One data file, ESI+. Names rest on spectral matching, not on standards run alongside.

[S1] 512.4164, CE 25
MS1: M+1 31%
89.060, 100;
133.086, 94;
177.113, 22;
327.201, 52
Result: C26H58NO8+; most likely C26H54O8 as [M+NH4]+. No structure assigned. Class: Organooxygen compounds. RT 20.2 min.
Peak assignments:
89.060 = C4H9O2+
133.086 = C6H13O3+
177.113 = C8H17O4+
Structure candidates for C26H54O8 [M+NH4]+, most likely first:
Dodecylheptaglycol, CCCCCCCCCCCCOCCOCCOCCOCCOCCOCCOCCO 0.30
CCCCCCCCCCC(C)OCCOCCOCCOCCOCCOCCOCCO (in silico) 0.05
none of these 0.65

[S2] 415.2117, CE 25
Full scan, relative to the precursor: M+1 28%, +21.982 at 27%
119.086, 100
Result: Composition C24H31O6+; not identified further. RT 20.2 min.
Peak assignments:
119.086 = C9H11+
Structure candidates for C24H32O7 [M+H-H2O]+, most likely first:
Schizandrin, COc1cc2c(c(OC)c1OC)-c1c(cc(OC)c(OC)c1OC)CC(C)(O)C(C)C2 0.30
none of these 0.70

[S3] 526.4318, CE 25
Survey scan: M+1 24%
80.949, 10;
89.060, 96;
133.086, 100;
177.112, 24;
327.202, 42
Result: C27H60NO8+; most likely C27H56O8 as [M+NH4]+. No structure assigned. RT 20.3 min.
Peak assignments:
327.202 = C14H31O8+
Structure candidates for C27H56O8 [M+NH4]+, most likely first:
CCCCCCCCCCCCCOCCOCCOCCOCCOCCOCCOCCO 0.19
CCCCCCCCCCCC(C)OCCOCCOCCOCCOCCOCCOCCO (in silico) 0.10
none of these 0.71

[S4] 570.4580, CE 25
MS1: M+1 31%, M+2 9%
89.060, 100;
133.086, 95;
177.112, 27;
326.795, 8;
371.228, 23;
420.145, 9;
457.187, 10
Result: C29H64NO9+; most likely C29H60O9 as [M+NH4]+. No structure assigned. RT 20.2 min.
Peak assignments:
89.060 = C4H9O2+
133.086 = C6H13O3+
177.112 = C8H17O4+
Structure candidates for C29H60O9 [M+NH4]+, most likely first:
CCCCCCCCCCCC(C)OCCOCCOCCOCCOCCOCCOCCOCCO 0.26
CCCCCCCCCCCCCOCCOCCOCCOCCOCCOCCOCCOCCO 0.14
CCCCCCCCCCC(CC)OCCOCCOCCOCCOCCOCCOCCOCCO (in silico) 0.04
CCCCCCC(CCCCCC)OCCOCCOCCOCCOCCOCCOCCOCCO (in silico) 0.03
none of these 0.53

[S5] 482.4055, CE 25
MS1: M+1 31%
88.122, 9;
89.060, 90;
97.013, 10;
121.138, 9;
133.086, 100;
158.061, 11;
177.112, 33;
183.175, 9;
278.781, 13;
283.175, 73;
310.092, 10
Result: C25H56NO7+; most likely C25H52O7 as [M+NH4]+. No structure assigned. Class: Organooxygen compounds. RT 20.3 min.
Peak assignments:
97.013 = CH5O5+
183.175 = C12H23O+
Structure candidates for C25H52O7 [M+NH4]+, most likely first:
CCCCCCCCCCCCCOCCOCCOCCOCCOCCOCCO 0.28
CCCCCCCCCCCC(C)OCCOCCOCCOCCOCCOCCO (in silico) 0.06
none of these 0.66

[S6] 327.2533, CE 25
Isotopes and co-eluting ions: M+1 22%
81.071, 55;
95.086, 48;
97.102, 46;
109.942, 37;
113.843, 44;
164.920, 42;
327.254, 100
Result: Composition C19H35O4+; not identified further. RT 20.9 min.
Peak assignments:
81.071 = C6H9+
95.086 = C7H11+
97.102 = C7H13+
327.254 = C19H35O4+ precursor
Structure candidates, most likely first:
bempedoic acid, CC(C)(CCCCCC(O)CCCCCC(C)(C)C(=O)O)C(=O)O as [M+H-H2O]+ 0.30
Avocadyne 2-acetate, C#CCCCCCCCCCCCC(O)CC(CO)OC(C)=O as [M+H]+ 0.04
1,2-dihydroxyheptadec-16-yn-4-yl acetate, C#CCCCCCCCCCCCC(CC(O)CO)OC(C)=O as [M+H]+ 0.04
Avocadyne Acetate, C#CCCCCCCCCCCCC(O)CC(O)COC(C)=O as [M+H]+ 0.03
none of these 0.59

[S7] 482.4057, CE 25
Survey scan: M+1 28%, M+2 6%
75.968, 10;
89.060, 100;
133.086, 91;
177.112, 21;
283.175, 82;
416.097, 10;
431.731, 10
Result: C25H56NO7+; most likely C25H52O7 as [M+NH4]+. No structure assigned. RT 20.4 min.
Structure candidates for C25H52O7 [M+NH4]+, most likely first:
CCCCCCCCCCCCCOCCOCCOCCOCCOCCOCCO 0.28
CCCCCCCCCCCC(C)OCCOCCOCCOCCOCCOCCO (in silico) 0.06
none of these 0.66

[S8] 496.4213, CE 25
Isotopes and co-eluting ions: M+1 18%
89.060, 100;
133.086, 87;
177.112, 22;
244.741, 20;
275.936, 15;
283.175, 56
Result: C26H58NO7+; most likely C26H54O7 as [M+NH4]+. No structure assigned. Class: Organooxygen compounds. RT 20.1 min.
Structure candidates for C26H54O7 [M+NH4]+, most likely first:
3,6,9,12,15,18-Hexaoxadotriacontan-1-ol, CCCCCCCCCCCCCCOCCOCCOCCOCCOCCOCCO 0.30
CCCCCCCCCCCCC(C)OCCOCCOCCOCCOCCOCCO (in silico) 0.07
none of these 0.63

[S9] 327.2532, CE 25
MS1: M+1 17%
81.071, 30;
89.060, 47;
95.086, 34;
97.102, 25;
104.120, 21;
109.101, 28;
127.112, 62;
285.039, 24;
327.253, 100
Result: Composition C19H35O4+; not identified further. RT 20.7 min.
Peak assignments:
81.071 = C6H9+
95.086 = C7H11+
97.102 = C7H13+
109.101 = C8H13+
127.112 = C8H15O+
327.253 = C19H35O4+ precursor

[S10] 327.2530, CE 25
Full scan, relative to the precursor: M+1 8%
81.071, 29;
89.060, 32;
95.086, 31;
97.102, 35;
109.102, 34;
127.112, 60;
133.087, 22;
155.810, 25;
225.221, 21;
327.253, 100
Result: Composition C19H35O4+; not identified further. RT 20.6 min.
Peak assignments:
81.071 = C6H9+
95.086 = C7H11+
97.102 = C7H13+
109.102 = C8H13+
127.112 = C8H15O+
225.221 = C15H29O+
327.253 = C19H35O4+ precursor

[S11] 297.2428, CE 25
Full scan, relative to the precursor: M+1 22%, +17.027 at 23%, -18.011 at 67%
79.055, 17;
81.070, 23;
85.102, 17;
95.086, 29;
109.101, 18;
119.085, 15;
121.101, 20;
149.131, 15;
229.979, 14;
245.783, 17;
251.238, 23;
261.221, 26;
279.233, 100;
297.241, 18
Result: Composition C18H33O3+; not identified further. RT 20.8 min.
Peak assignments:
79.055 = C6H7+
81.070 = C6H9+
85.102 = C6H13+
95.086 = C7H11+
109.101 = C8H13+
121.101 = C9H13+
251.238 = C17H31O+ (loss of CH2O2)
279.233 = C18H31O2+ (loss of H2O)
297.241 = C18H33O3+ precursor

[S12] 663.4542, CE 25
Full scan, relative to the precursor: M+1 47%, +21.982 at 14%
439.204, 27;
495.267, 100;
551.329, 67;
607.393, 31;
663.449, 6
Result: C42H63O4P, seen as [M+H]+. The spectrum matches Tris(2,4-di-tert-butylphenyl)phosphate, CC(C)(C)c1ccc(OP(=O)(Oc2ccc(C(C)(C)C)cc2C(C)(C)C)Oc2ccc(C(C)(C)C)cc2C(C)(C)C)c(C(C)(C)C)c1 (MSI level 2). RT 20.3 min.
Peak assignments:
439.204 = C26H32O4P+
551.329 = C34H48O4P+
607.393 = C38H56O4P+ (loss of C4H8)
663.449 = C42H64O4P+ precursor

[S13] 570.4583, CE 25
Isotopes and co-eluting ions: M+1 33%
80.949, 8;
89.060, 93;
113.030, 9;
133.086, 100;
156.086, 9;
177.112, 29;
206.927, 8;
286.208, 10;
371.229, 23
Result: C29H64NO9+; most likely C29H60O9 as [M+NH4]+. No structure assigned. RT 20.1 min.
Peak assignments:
89.060 = C4H9O2+
133.086 = C6H13O3+
177.112 = C8H17O4+
371.229 = C16H35O9+
Structure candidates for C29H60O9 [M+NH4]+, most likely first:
CCCCCCCCCCCC(C)OCCOCCOCCOCCOCCOCCOCCOCCO 0.26
CCCCCCCCCCCCCOCCOCCOCCOCCOCCOCCOCCOCCO 0.14
CCCCCCCCCCC(CC)OCCOCCOCCOCCOCCOCCOCCOCCO (in silico) 0.04
CCCCCCC(CCCCCC)OCCOCCOCCOCCOCCOCCOCCOCCO (in silico) 0.03
none of these 0.53

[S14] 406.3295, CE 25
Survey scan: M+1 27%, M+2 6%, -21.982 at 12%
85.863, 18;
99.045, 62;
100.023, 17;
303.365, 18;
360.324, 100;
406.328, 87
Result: No confident match or formula. RT 20.7 min.

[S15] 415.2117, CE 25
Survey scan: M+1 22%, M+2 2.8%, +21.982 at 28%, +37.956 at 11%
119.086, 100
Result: Ion formula probably C24H31O6+. RT 20.1 min.
Peak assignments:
119.086 = C9H11+
Structure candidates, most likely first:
Schizandrin, COc1cc2c(c(OC)c1OC)-c1c(cc(OC)c(OC)c1OC)CC(C)(O)C(C)C2 as [M+H-H2O]+ 0.47
Dimethyldibenzylidene sorbitol, Cc1ccc(C2OC3COC(c4ccc(C)c(C)c4)OC3C(C(O)CO)O2)cc1C as [M+H]+ 0.04
none of these 0.49

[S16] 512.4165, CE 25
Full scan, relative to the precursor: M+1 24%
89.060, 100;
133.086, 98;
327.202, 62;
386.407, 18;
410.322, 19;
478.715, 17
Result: C26H58NO8+; most likely C26H54O8 as [M+NH4]+. No structure assigned. Class: Organooxygen compounds. RT 20.0 min.
Peak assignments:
89.060 = C4H9O2+
133.086 = C6H13O3+
327.202 = C14H31O8+
Structure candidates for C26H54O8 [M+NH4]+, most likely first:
Dodecylheptaglycol, CCCCCCCCCCCCOCCOCCOCCOCCOCCOCCOCCO 0.30
CCCCCCCCCCC(C)OCCOCCOCCOCCOCCOCCOCCO (in silico) 0.05
none of these 0.65

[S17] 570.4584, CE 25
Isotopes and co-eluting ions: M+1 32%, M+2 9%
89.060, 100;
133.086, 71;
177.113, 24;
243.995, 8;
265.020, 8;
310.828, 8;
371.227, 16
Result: C29H64NO9+; most likely C29H60O9 as [M+NH4]+. No structure assigned. Class: Organooxygen compounds. RT 19.9 min.
Peak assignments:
89.060 = C4H9O2+
133.086 = C6H13O3+
177.113 = C8H17O4+
Structure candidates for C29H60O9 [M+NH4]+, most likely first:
CCCCCCCCCCCC(C)OCCOCCOCCOCCOCCOCCOCCOCCO 0.26
CCCCCCCCCCCCCOCCOCCOCCOCCOCCOCCOCCOCCO 0.14
CCCCCCCCCCC(CC)OCCOCCOCCOCCOCCOCCOCCOCCO (in silico) 0.04
CCCCCCC(CCCCCC)OCCOCCOCCOCCOCCOCCOCCOCCO (in silico) 0.03
none of these 0.53

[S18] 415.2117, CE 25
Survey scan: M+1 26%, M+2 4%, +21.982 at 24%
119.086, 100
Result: Composition C24H31O6+; not identified further. RT 20.0 min.
Peak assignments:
119.086 = C9H11+
Structure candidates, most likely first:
Schizandrin, COc1cc2c(c(OC)c1OC)-c1c(cc(OC)c(OC)c1OC)CC(C)(O)C(C)C2 as [M+H-H2O]+ 0.30
Dimethyldibenzylidene sorbitol, Cc1ccc(C2OC3COC(c4ccc(C)c(C)c4)OC3C(C(O)CO)O2)cc1C as [M+H]+ 0.06
CCc1ccc(C2OC3COC(c4ccc(CC)cc4)OC3C(C(O)CO)O2)cc1 as [M+H]+ 0.03
none of these 0.61

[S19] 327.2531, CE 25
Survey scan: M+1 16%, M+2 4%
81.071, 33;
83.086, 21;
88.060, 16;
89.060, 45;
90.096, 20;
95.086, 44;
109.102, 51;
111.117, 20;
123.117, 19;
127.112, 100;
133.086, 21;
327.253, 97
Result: Composition C19H35O4+; not identified further. RT 20.0 min.
Peak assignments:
81.071 = C6H9+
83.086 = C6H11+
95.086 = C7H11+
109.102 = C8H13+
111.117 = C8H15+
123.117 = C9H15+
127.112 = C8H15O+
327.253 = C19H35O4+ precursor

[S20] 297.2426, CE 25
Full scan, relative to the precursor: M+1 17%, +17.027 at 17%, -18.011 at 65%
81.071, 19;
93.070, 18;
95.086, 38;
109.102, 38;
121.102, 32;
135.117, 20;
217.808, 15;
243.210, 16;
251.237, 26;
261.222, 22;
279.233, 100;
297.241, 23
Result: Composition C18H33O3+; not identified further. RT 20.4 min.
Peak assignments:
81.071 = C6H9+
93.070 = C7H9+
95.086 = C7H11+
109.102 = C8H13+
121.102 = C9H13+
135.117 = C10H15+
251.237 = C17H31O+ (loss of CH2O2)
261.222 = C18H29O+ (loss of 2 H2O)
279.233 = C18H31O2+ (loss of H2O)
297.241 = C18H33O3+ precursor

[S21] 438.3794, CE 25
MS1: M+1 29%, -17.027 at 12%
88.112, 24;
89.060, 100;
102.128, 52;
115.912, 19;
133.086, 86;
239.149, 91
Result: Composition C23H52NO6+; not identified further. RT 20.0 min.

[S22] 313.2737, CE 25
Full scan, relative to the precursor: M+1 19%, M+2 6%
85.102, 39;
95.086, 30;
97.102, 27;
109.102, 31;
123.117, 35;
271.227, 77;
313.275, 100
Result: Composition C19H37O3+; not identified further. Class: Glycerolipids. RT 19.9 min.
Peak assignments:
85.102 = C6H13+
95.086 = C7H11+
97.102 = C7H13+
109.102 = C8H13+
123.117 = C9H15+
271.227 = C16H31O3+ (loss of C3H6)
313.275 = C19H37O3+ precursor

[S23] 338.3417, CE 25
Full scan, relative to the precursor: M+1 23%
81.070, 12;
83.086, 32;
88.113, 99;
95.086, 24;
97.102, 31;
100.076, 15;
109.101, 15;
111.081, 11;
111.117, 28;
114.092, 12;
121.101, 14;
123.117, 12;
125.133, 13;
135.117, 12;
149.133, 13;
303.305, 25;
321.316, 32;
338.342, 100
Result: Composition C22H44NO+; not identified further. RT 19.9 min.
Peak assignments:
81.070 = C6H9+
83.086 = C6H11+
88.113 = C5H14N+
95.086 = C7H11+
97.102 = C7H13+
100.076 = C5H10NO+
109.101 = C8H13+
111.081 = C7H11O+
111.117 = C8H15+
114.092 = C6H12NO+
121.101 = C9H13+
123.117 = C9H15+
125.133 = C9H17+
135.117 = C10H15+
149.133 = C11H17+
321.316 = C22H41O+ (loss of NH3)
338.342 = C22H44NO+ precursor

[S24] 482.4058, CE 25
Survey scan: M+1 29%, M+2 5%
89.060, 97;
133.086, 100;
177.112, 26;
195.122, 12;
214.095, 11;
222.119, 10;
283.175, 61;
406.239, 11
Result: C25H56NO7+; most likely C25H52O7 as [M+NH4]+. No structure assigned. Class: Organooxygen compounds. RT 20.1 min.
Structure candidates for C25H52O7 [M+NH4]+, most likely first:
CCCCCCCCCCCCCOCCOCCOCCOCCOCCOCCO 0.28
CCCCCCCCCCCC(C)OCCOCCOCCOCCOCCOCCO (in silico) 0.06
none of these 0.66

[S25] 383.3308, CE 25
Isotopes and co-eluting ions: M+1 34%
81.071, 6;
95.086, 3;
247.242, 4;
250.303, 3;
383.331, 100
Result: Composition C27H43O+; not identified further. RT 20.3 min.
Peak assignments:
81.071 = C6H9+
95.086 = C7H11+
383.331 = C27H43O+ precursor
Structure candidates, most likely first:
3,5-cholestadien-7-one, CC(C)CCCC(C)C1CCC2C3C(=O)C=C4C=CCCC4(C)C3CCC12C as [M+H]+ 0.42
CC(C)CCCC(C)C1CCC2C3C(C=O)=C4C=CCCC4(C)C3CCC12C as [M+H]+ 0.13
7-Oxocholesterol, CC(C)CCCC(C)C1CCC2C3C(=O)C=C4CC(O)CCC4(C)C3CCC12C as [M+H-H2O]+ 0.07
CC(C)CCCC(C)C1CCC2C3=CC=C4CC(=O)CCC4(C)C3CCC21C as [M+H]+ 0.04
none of these 0.34

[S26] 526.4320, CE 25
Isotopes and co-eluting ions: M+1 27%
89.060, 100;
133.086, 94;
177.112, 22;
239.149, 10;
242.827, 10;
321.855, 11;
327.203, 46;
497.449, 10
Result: C27H60NO8+; most likely C27H56O8 as [M+NH4]+. No structure assigned. Class: Organooxygen compounds. RT 20.4 min.
Peak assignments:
239.149 = C10H23O6+
327.203 = C14H31O8+
Structure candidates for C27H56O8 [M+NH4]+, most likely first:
CCCCCCCCCCCCCOCCOCCOCCOCCOCCOCCOCCO 0.19
CCCCCCCCCCCC(C)OCCOCCOCCOCCOCCOCCOCCO (in silico) 0.10
none of these 0.71

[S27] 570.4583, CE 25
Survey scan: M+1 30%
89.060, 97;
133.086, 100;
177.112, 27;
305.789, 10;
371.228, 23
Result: C29H64NO9+; most likely C29H60O9 as [M+NH4]+. No structure assigned. Class: Organooxygen compounds. RT 20.3 min.
Peak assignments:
89.060 = C4H9O2+
133.086 = C6H13O3+
177.112 = C8H17O4+
Structure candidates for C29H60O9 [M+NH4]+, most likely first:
CCCCCCCCCCCC(C)OCCOCCOCCOCCOCCOCCOCCOCCO 0.26
CCCCCCCCCCCCCOCCOCCOCCOCCOCCOCCOCCOCCO 0.14
CCCCCCCCCCC(CC)OCCOCCOCCOCCOCCOCCOCCOCCO (in silico) 0.04
CCCCCCC(CCCCCC)OCCOCCOCCOCCOCCOCCOCCOCCO (in silico) 0.03
none of these 0.53

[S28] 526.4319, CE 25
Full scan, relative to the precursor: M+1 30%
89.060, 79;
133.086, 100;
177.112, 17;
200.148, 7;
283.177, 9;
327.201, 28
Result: C27H60NO8+; most likely C27H56O8 as [M+NH4]+. No structure assigned. Class: Organooxygen compounds. RT 20.1 min.
Peak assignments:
283.177 = C12H27O7+
Structure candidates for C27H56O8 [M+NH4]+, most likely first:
CCCCCCCCCCCCCOCCOCCOCCOCCOCCOCCOCCO 0.19
CCCCCCCCCCCC(C)OCCOCCOCCOCCOCCOCCOCCO (in silico) 0.10
none of these 0.71

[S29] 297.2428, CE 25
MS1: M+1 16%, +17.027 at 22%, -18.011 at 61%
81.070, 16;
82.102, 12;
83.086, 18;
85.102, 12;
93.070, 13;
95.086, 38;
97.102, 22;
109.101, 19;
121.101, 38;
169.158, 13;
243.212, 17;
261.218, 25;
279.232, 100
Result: Composition C18H33O3+; not identified further. RT 20.9 min.
Peak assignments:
81.070 = C6H9+
83.086 = C6H11+
85.102 = C6H13+
93.070 = C7H9+
95.086 = C7H11+
97.102 = C7H13+
109.101 = C8H13+
121.101 = C9H13+
243.212 = C18H27+ (loss of 3 H2O)
279.232 = C18H31O2+ (loss of H2O)

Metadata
Source: Homo sapiens
Acquired on: Thermo Q Exactive Orbitrap
Run details: blank or medium control
Medium: DMEM with 10% fetal bovine serum
Genotype: control shRNA (shNC)
Extract: methanol-chloroform lipid extraction
Method: positive ion mode
Material: renal cancer cells
Strain: RCC4
Study: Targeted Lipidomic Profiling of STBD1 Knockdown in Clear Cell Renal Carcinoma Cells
